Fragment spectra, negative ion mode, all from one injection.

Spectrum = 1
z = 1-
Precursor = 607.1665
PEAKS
1. 267.0504 37
2. 277.0718 42 C14H13O6-
3. 329.0312 15
4. 337.0876 17
5. 404.9528 17
6. 429.1032 69 C18H21O12-
7. 439.1240 1000 C20H23O11-
8. 457.1344 669 C20H25O12-
9. 471.1509 340 C21H27O12-
10. 482.7021 23
11. 483.0757 25
12. 501.6702 16
13. 516.7294 15
14. 516.9799 58
15. 517.5943 18
16. 517.7943 17
17. 518.0983 24
18. 518.8454 34
19. 519.2158 48
20. 545.6759 16
21. 552.7535 50
22. 555.2238 14
23. 559.3359 19
24. 559.4557 17
25. 562.5148 15
26. 562.9557 81
27. 563.2552 16
28. 563.8283 30
Assignment: Ion formula C28H31O15-; adduct and structure open. Estimated probability 0.98. Retention time: 44.7 min. Energy setting: 35.

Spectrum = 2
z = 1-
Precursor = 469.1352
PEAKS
1. 161.0452 17
2. 163.0397 73 C9H7O3-
3. 305.0874 35
4. 325.0923 1000 C15H17O8-
5. 326.0958 85
6. 367.1031 291 C17H19O9-
7. 368.1066 29
8. 407.1344 69 C20H23O9- (CH2O3 lost)
Assignment: Likely formula C21H26O12 ([M-H]-, ion C21H25O12-). Estimated probability 0.99. Retention time: 45.2 min. Energy setting: 35.

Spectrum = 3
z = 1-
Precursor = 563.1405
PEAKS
1. 269.0452 1000 C15H9O5-
2. 270.0485 68
3. 311.0557 35 C17H11O6-
4. 413.0879 14 C21H17O9-
5. 431.0980 216 C21H19O10-
6. 432.1009 17
7. 443.0976 47 C22H19O10-
8. 563.1379 11 C26H27O14- (precursor)
Assignment: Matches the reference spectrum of Apiin. Formula C26H28O14, ion [M-H]-, structure O=c1cc(-c2ccc(O)cc2)oc2cc(OC3OC(CO)C(O)C(O)C3OC3OCC(O)(CO)C3O)cc(O)c12. Stereochemistry is not determined. Compound class: Flavonoids. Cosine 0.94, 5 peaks. Retention time: 45.3 min. Energy setting: 35.

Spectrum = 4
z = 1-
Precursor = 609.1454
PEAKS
1. 197.0813 15
2. 251.2592 13
3. 413.1092 1000 C18H21O11-
4. 431.1200 474 C18H23O12-
5. 457.1364 67 C20H25O12-
6. 473.1655 22
7. 481.1387 22
8. 507.2074 17
9. 516.9770 17
10. 517.7213 34
11. 518.4683 11
12. 519.2175 41
13. 519.5919 16
14. 520.3521 14
15. 552.7606 25
16. 561.2048 19
17. 561.6412 12
18. 562.0790 32
19. 562.9570 36
Assignment: Ion formula C27H29O16-; adduct and structure open. Estimated probability 0.95. Retention time: 45.9 min. Energy setting: 35.

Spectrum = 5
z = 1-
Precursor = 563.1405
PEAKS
1. 269.0452 1000 C15H9O5-
2. 270.0485 82
3. 311.0555 33
4. 413.0876 14
5. 431.0977 260 C21H19O10-
6. 432.1014 29
7. 443.0975 59 C22H19O10-
8. 516.9744 11
9. 560.3246 12
Assignment: Likely formula C26H28O14 ([M-H]-, ion C26H27O14-). Estimated probability 0.99. Retention time: 46.5 min. Energy setting: 35.
Possible structures for C26H28O14 [M-H]- (probability): Apiin, O=c1cc(-c2ccc(O)cc2)oc2cc(OC3OC(CO)C(O)C(O)C3OC3OCC(O)(CO)C3O)cc(O)c12: 0.20 | Glucofrangulin B, Cc1cc(O)c2c(c1)C(=O)c1cc(OC3(O)COCC3(O)CO)cc(OC3OC(CO)C(O)C(O)C3O)c1C2=O: 0.05 | Ambocin, O=c1c(-c2ccc(O)cc2)coc2cc(OC3OC(COC4OCC(O)(CO)C4O)C(O)C(O)C3O)cc(O)c12: 0.03 | something else: 0.72

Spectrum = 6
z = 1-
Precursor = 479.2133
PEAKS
1. 144.1844 32
2. 157.0139 69 C6H5O5-
3. 160.0551 26
4. 160.1613 29
5. 161.0451 160 C6H9O5-
6. 175.0245 347 C6H7O6-
7. 232.0841 31
8. 258.1022 28
9. 274.1905 29
10. 286.1878 31
11. 292.1158 35
12. 293.2519 30
13. 303.1810 839 C15H27O6-
14. 361.1861 145 C17H29O8-
15. 373.3841 51
16. 399.2010 107 C20H31O8- (CH4O4 lost)
17. 417.2131 312 C20H33O9- (CH2O3 lost)
18. 419.1917 1000 C19H31O10- (C2H4O2 lost)
19. 420.1946 69
20. 461.2029 351 C21H33O11- (H2O lost)
21. 473.3860 33
22. 474.7742 28
23. 474.8809 33
24. 474.9925 27
25. 475.1384 27
26. 476.0744 30
27. 477.1523 30
28. 479.2141 866 C21H35O12- (precursor)
Assignment: Ion formula C21H35O12-; adduct and structure open. Estimated probability 0.96. Retention time: 46.7 min. Energy setting: 35.

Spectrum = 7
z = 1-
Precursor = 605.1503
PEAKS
1. 269.0454 49 C15H9O5-
2. 545.1293 1000 C26H25O13- (C2H4O2 lost)
3. 546.1337 206
4. 563.1403 419 C26H27O14- (C2H2O lost)
5. 564.1436 71
6. 605.1522 13 C28H29O15- (precursor)
Assignment: Ion formula C28H29O15-; adduct and structure open. Estimated probability 0.99. Retention time: 47.0 min. Energy setting: 35.

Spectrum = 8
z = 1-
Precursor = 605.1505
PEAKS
1. 269.0452 1000 C15H9O5-
2. 270.0486 105
3. 311.0556 20
4. 473.1085 118 C23H21O11-
5. 474.1126 15
6. 545.1296 508 C26H25O13- (C2H4O2 lost)
7. 546.1334 95
8. 562.9647 10
9. 563.1401 605 C26H27O14- (C2H2O lost)
10. 564.1431 112
11. 605.1514 25 C28H29O15- (precursor)
Assignment: Ion formula C28H29O15-; adduct and structure open. Estimated probability 1.00. Retention time: 47.8 min. Energy setting: 35.

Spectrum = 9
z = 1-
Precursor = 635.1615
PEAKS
1. 284.0323 292 C15H8O6-•
2. 285.0396 86 C15H9O6-
3. 286.0435 30
4. 299.0555 1000 C16H11O6-
5. 300.0590 284
6. 341.0659 44 C18H13O7-
7. 342.0684 11
8. 473.1085 28
9. 474.1107 11
10. 485.1127 17
11. 489.1034 41 C23H21O12-
12. 503.1184 136 C24H23O12-
13. 504.1219 62
14. 517.7157 14
15. 519.2151 20
16. 560.3283 13
17. 562.9562 18
18. 575.1403 139 C27H27O14- (C2H4O2 lost)
19. 576.1438 98
20. 593.1502 603 C27H29O15- (C2H2O lost)
21. 594.1536 384
22. 612.6476 14
23. 613.6997 11
24. 614.7460 15
Assignment: Ion formula C29H31O16-; adduct and structure open. Class: Flavonoids. Estimated probability 1.00. Retention time: 48.5 min. Energy setting: 35.

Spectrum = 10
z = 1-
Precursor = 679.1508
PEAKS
1. 483.7216 16
2. 516.9808 16
3. 517.7229 16
4. 560.3282 16
5. 562.9550 18
6. 614.1889 12
7. 614.7419 25
8. 635.1625 1000 C29H31O16- (CO2 lost)
9. 636.1655 550
10. 637.1711 161
11. 675.7484 15
12. 679.1522 689 C30H31O18- (precursor)
Assignment: Ion formula C30H31O18-; adduct and structure open. Estimated probability 0.97. Retention time: 48.7 min. Energy setting: 35.
Possible structures for C30H32O18 [M-H]- (probability): Kaempferol 3-(6G-malonylneohesperidoside), CC1OC(OC2C(Oc3c(-c4ccc(O)cc4)oc4cc(O)cc(O)c4c3=O)OC(COC(=O)CC(=O)O)C(O)C2O)C(O)C(O)C1O: 0.10 | Luteolin 7-(6''-malonylneohesperidoside), CC1OC(OC2C(Oc3cc(O)c4c(=O)cc(-c5ccc(O)c(O)c5)oc4c3)OC(COC(=O)CC(=O)O)C(O)C2O)C(O)C(O)C1O: 0.04 | something else: 0.86

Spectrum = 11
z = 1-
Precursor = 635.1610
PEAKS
1. 195.7835 13
2. 284.0325 230 C15H8O6-•
3. 285.0363 38
4. 299.0561 849 C16H11O6-
5. 300.0594 136
6. 341.0678 31
7. 450.5052 22
8. 473.1089 206 C23H21O11-
9. 481.1381 33
10. 503.1219 29
11. 517.7256 26
12. 518.0980 14
13. 518.4642 21
14. 519.2148 43
15. 552.6974 18
16. 560.3338 33
17. 562.5197 19
18. 562.9581 64
19. 563.8430 29
20. 575.1413 930 C27H27O14- (C2H4O2 lost)
21. 576.1442 77
22. 593.1513 1000 C27H29O15- (C2H2O lost)
23. 594.0667 14
24. 594.1555 165
25. 612.6515 32
26. 614.1460 43
27. 614.7458 48
28. 615.8033 29
Assignment: Ion formula C29H31O16-; adduct and structure open. Class: Flavonoids. Estimated probability 1.00. Retention time: 49.1 min. Energy setting: 35.

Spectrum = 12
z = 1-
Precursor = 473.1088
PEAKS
1. 268.0374 367 C15H8O5-•
2. 269.0453 1000 C15H9O5-
3. 270.0488 50
4. 283.0611 17
5. 311.0558 75 C17H11O6-
6. 341.0662 23
7. 413.0877 48 C21H17O9- (C2H4O2 lost)
Assignment: Likely formula C23H22O11 ([M-H]-, ion C23H21O11-). Estimated probability 0.99. Retention time: 50.3 min. Energy setting: 35.

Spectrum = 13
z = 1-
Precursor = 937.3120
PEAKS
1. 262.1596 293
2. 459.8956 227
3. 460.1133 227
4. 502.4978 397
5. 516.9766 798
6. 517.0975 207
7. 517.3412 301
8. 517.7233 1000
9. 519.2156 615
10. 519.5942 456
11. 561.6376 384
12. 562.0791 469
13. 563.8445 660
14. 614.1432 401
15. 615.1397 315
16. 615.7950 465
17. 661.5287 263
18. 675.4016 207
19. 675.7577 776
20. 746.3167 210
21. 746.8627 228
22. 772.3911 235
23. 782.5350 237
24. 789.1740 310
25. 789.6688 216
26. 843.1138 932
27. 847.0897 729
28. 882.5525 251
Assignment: Not annotated. Retention time: 50.7 min. Energy setting: 35.

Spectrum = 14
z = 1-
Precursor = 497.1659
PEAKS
1. 160.0166 21
2. 203.0713 1000 C12H11O3-
3. 217.0872 22
4. 245.0821 31
Assignment: Ion formula C23H29O12-; adduct and structure open. Estimated probability 0.97. Retention time: 50.9 min. Energy setting: 35.

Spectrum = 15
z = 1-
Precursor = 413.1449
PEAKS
1. 179.0347 81 C9H7O4-
2. 194.0582 132 C10H10O4-•
3. 195.0617 10
4. 209.0816 1000 C11H13O4-
5. 210.0850 78
6. 353.1232 27
7. 371.1342 16
Assignment: Likely formula C19H26O10 ([M-H]-, ion C19H25O10-). Class: Organooxygen compounds. Estimated probability 0.94. Retention time: 51.3 min. Energy setting: 35.

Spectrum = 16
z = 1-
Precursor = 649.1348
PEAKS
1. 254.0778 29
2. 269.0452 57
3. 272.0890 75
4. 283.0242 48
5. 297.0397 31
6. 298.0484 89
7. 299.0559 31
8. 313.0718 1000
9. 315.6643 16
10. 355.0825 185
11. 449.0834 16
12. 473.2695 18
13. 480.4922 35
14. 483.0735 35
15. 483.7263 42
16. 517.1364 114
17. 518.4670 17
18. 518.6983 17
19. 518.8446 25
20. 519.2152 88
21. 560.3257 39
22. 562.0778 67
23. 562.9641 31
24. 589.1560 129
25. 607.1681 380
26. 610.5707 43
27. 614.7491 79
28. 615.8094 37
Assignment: Unassigned. Retention time: 52.3 min. Energy setting: 35.

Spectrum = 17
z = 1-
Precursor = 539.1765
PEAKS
1. 203.0715 734 C12H11O3-
2. 217.0871 20
3. 245.0822 63 C14H13O4-
4. 479.1564 152 C23H27O11- (C2H4O2 lost)
5. 481.1429 12
6. 497.1667 1000 C23H29O12- (C2H2O lost)
7. 498.1735 15
8. 519.2158 14
Assignment: Ion formula C25H31O13-; adduct and structure open. Estimated probability 0.96. Retention time: 53.4 min. Energy setting: 35.

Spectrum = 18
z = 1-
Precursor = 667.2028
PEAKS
1. 219.0664 350 C12H11O4-
2. 292.0740 119 C18H12O4-•
3. 296.0682 127 C17H12O5-•
4. 311.0795 644
5. 322.0850 173 C19H14O5-•
6. 323.0931 280 C19H15O5-
7. 325.1084 287 C19H17O5-
8. 337.1081 1000 C20H17O5-
9. 341.1029 104 C19H17O6-
10. 355.1197 527 C20H19O6-
11. 480.4968 128
12. 480.7112 77
13. 483.0761 149 C20H19O14-
14. 483.7289 84
15. 506.4384 65
16. 517.1731 418 C26H29O11-
17. 518.9738 90
18. 520.3486 73
19. 520.4720 96
20. 520.7198 158
21. 520.9759 95
22. 561.6373 108
23. 562.0757 188
24. 562.9568 317
25. 614.7455 252
26. 615.7897 102
27. 637.1948 981 C33H33O13- (CH2O lost)
28. 649.1929 1000 C34H33O13- (H2O lost)
Assignment: Best ion formula, uncertain: C34H35O14-. Estimated probability 0.87. Retention time: 54.5 min. Energy setting: 35.

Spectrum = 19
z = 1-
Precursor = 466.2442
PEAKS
1. 219.1395 15
2. 316.1919 1000 C19H26NO3-
3. 334.2021 22
Assignment: Ion formula C24H36NO8-; adduct and structure open. Estimated probability 0.93. Retention time: 59.2 min. Energy setting: 35.

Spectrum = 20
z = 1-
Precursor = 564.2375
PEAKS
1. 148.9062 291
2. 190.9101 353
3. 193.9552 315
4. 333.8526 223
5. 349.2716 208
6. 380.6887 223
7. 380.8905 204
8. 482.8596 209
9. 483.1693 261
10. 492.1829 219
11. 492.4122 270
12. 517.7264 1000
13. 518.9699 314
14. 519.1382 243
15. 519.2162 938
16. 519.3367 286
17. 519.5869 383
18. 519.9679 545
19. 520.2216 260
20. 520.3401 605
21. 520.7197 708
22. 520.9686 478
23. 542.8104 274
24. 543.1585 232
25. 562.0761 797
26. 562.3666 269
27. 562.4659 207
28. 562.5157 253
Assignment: No annotation. Retention time: 60.4 min. Energy setting: 35.

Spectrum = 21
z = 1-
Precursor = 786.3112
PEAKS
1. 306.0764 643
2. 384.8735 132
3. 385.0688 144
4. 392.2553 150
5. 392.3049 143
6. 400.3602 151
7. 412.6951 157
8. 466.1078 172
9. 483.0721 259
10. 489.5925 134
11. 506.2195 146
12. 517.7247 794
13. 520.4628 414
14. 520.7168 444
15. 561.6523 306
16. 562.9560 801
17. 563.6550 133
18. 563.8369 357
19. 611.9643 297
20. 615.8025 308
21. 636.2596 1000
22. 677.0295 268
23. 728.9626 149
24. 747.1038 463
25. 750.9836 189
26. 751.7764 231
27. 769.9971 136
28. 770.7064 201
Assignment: No confident match or formula. Retention time: 61.0 min. Energy setting: 35.

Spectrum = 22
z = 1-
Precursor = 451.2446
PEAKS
1. 145.0616 80 C5H9N2O3-
2. 182.0696 18
3. 193.1230 12
4. 205.0981 10
5. 223.1089 74 C11H15N2O3-
6. 241.0831 71 C10H13N2O5-
7. 261.1492 21
8. 267.0984 26
9. 275.1654 13
10. 281.1143 98 C13H17N2O5-
11. 282.0982 44 C13H16NO6-
12. 299.1246 1000 C13H19N2O6-
13. 300.1285 77
14. 357.2182 45 C21H29N2O3- (C2H6O4 lost)
15. 375.2288 80 C21H31N2O4- (C2H4O3 lost)
16. 389.2444 20
17. 401.2083 27
18. 402.1926 26
19. 407.2545 15
20. 433.2345 439 C23H33N2O6- (H2O lost)
21. 434.2168 91 C23H32NO7- (NH3 lost)
22. 435.2213 20
Assignment: C23H35N2O7- fits the precursor and fragments; [M-H]- of C23H36N2O7. Structure not assigned. Retention time: 61.7 min. Energy setting: 35.

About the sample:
Listed for the study as a whole: Petroselinum crispum, blank sample
Acquired on: LTQ-FT (Thermo Fisher Scientific)
This injection: tissue: root; treatment: cultivation shelf grown; cultivar: Paramount; organism: Petroselinum crispum
Project: LC-MS analysis of parsley
